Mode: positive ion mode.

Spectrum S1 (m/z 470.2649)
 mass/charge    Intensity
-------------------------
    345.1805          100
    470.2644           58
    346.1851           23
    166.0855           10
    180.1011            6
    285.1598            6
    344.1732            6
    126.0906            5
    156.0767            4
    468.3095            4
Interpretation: Ion formula C26H36N3O5+; adduct and structure open. May be an in-source fragment. RT 3.9 min.

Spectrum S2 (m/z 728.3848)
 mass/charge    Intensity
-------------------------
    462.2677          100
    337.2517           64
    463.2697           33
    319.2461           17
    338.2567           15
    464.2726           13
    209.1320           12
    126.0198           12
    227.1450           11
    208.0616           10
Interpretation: Best formula C39H47F2N9O3 as [M+H]+; not identified further. RT 6.3 min.

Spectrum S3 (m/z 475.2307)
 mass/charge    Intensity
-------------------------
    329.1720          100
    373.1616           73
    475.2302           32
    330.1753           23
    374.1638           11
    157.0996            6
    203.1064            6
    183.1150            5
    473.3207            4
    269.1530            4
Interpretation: Main product ions: 269.1530 C18H21O2+, 203.1064 C13H15O2+, 183.1150 C14H15+, 157.0996 C12H13+. C24H36NaO8+; most likely C24H36O8 as [M+Na]+. No structure assigned. RT 4.6 min.
Chance of each structure for C24H36O8 [M+Na]+: CCC(C)C(=O)OC1CC(C(=O)O)C=C2C=CC(C)C(CCC(O)CC(O)CC(=O)O)C21 (0.43); CCC(C)C(=O)OC1CC(O)C=C2C=CC(C)C(CCC(O)CC(O)C(C=O)C(=O)O)C21 (0.06); other (0.51)

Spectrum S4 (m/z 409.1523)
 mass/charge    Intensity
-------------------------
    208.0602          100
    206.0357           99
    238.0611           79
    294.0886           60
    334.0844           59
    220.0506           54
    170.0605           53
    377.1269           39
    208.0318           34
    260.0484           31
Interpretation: Peaks explained: 238.0611 C12H13ClNO2+, 208.0602 C10H10NO4+, 206.0357 C11H9ClNO+. [M+H]+ of C20H25ClN2O5. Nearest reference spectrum amlodipine, CCOC(=O)C1=C(COCCN)NC(C)=C(C(=O)OC)C1c1ccccc1Cl; the fit is partial, so an isomer is as likely. Could also be CCOC(=O)C1=C(COCCN)N=C(C)C(C(=O)OC)C1c1ccccc1Cl. Class: Pyridines and derivatives. RT 4.5 min.

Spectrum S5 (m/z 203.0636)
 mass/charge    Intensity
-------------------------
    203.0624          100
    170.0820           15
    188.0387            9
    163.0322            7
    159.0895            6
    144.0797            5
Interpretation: Main product ions: 163.0322 C8H7N2S+, 144.0797 C10H10N+. C11H11N2S+; most likely C11H10N2S as [M+H]+. No structure assigned. RT 12.0 min.

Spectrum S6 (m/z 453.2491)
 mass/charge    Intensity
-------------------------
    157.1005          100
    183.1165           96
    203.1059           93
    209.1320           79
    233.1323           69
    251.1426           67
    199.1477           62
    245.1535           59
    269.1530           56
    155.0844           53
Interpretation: Fragments: 209.1320 C16H17+, 203.1059 C13H15O2+, 183.1165 C14H15+, 157.1005 C12H13+. C24H37O8+; most likely C24H36O8 as [M+H]+. No structure assigned. RT 4.6 min.
Chance of each structure for C24H36O8 [M+H]+: CCC(C)C(=O)OC1CC(C(=O)O)C=C2C=CC(C)C(CCC(O)CC(O)CC(=O)O)C21 (0.44); CCC(C)C(=O)OC1(O)C2C(=CC(C)C1(O)O)C=CC(C)C2CCC1CC(O)CC(=O)O1 (0.04); other (0.52)

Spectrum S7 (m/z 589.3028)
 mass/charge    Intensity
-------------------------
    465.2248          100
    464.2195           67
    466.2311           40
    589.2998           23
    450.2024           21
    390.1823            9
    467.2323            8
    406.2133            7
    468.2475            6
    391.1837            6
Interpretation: Peaks explained: 465.2248 C28H33O6+, 464.2195 C31H30NO3+. C33H41N4O6+; most likely C33H40N4O6 as [M+H]+. No structure assigned. Likely class: Tetrapyrroles and derivatives. RT 4.5 min.
Chance of each structure for C33H40N4O6 [M+H]+: CCC1=C(C)C(=CC2=NC(=Cc3[nH]c(CC4NC(=O)C(C)=C4CC)c(C)c3CCC(=O)O)C(CCC(=O)O)=C2C)NC1=O (in silico) (0.14); other (0.86)

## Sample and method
Source: Homo sapiens
Acquired on: maXis
Preparation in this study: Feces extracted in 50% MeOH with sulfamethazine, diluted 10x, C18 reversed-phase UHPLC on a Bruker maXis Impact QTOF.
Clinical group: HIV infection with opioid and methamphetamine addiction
Material: feces
Treatment: no buffer
Extract: 50% methanol
Method: C18 RP-UHPLC, Bruker maXis Impact
Dataset: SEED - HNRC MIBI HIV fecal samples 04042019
